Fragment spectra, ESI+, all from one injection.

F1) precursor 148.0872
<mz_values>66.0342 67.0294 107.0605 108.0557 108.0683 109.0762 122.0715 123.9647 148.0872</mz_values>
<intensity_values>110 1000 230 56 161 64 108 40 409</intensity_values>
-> Fragments: 107.0605 C6H7N2+, 67.0294 C3H3N2+, 66.0342 C4H4N+. Ion formula C8H10N3+; adduct and structure open. Retention 7.2 min.

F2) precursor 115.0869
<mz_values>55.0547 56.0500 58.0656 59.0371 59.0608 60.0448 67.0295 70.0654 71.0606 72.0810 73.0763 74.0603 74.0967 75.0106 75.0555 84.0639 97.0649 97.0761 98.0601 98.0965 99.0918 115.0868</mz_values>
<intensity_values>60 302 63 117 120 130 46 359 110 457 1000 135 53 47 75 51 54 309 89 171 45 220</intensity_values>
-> Fragment formulas: 97.0761 C5H9N2+, 73.0763 C3H9N2+, 72.0810 C4H10N+, 70.0654 C4H8N+. C5H11N2O+; most likely C5H10N2O as [M+H]+. No structure assigned. Retention 7.3 min.

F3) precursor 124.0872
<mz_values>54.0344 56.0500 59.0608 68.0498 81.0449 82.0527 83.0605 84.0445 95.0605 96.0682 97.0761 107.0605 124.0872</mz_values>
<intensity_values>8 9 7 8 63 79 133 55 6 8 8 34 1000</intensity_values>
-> Main product ions: 107.0605 C6H7N2+, 97.0761 C5H9N2+, 83.0605 C4H7N2+, 81.0449 C4H5N2+, 68.0498 C4H6N+, 56.0500 C3H6N+. Ion formula C6H10N3+; adduct and structure open. Retention 7.2 min.

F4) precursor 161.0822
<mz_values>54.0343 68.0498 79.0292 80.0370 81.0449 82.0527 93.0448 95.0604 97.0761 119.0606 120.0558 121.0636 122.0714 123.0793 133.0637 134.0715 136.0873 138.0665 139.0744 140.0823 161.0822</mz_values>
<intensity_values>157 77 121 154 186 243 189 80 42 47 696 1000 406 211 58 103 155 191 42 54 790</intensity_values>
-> Fragment formulas: 122.0714 C6H8N3+, 120.0558 C6H6N3+, 93.0448 C5H5N2+, 81.0449 C4H5N2+. Ion formula C8H9N4+; adduct and structure open. Retention 7.5 min.

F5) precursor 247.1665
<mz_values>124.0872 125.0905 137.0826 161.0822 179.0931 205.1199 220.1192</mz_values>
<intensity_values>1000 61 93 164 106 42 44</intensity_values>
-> Fragment formulas: 205.1199 C9H13N6+, 161.0822 C8H9N4+, 137.0826 C6H9N4+, 124.0872 C6H10N3+. Ion formula C12H19N6+; adduct and structure open. Retention 7.5 min.

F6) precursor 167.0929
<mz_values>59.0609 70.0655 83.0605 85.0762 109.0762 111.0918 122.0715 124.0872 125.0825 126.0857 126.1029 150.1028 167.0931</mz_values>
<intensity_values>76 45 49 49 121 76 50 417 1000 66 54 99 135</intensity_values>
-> Ion formula C7H11N4O+; adduct and structure open. Class: Organonitrogen compounds. Retention 7.3 min.

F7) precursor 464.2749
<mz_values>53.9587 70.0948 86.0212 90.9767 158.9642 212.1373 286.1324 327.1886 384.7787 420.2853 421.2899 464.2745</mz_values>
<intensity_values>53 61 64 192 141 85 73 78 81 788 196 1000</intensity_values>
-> Not annotated. Retention 7.3 min.

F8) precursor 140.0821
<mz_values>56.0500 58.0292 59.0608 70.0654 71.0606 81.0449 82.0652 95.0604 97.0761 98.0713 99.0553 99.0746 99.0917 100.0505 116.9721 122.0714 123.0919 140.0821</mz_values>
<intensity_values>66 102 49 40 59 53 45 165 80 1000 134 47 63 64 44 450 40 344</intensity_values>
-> Fragment formulas: 122.0714 C6H8N3+, 98.0713 C4H8N3+. C6H10N3O+; most likely C6H9N3O as [M+H]+. No structure assigned. Retention 7.5 min.
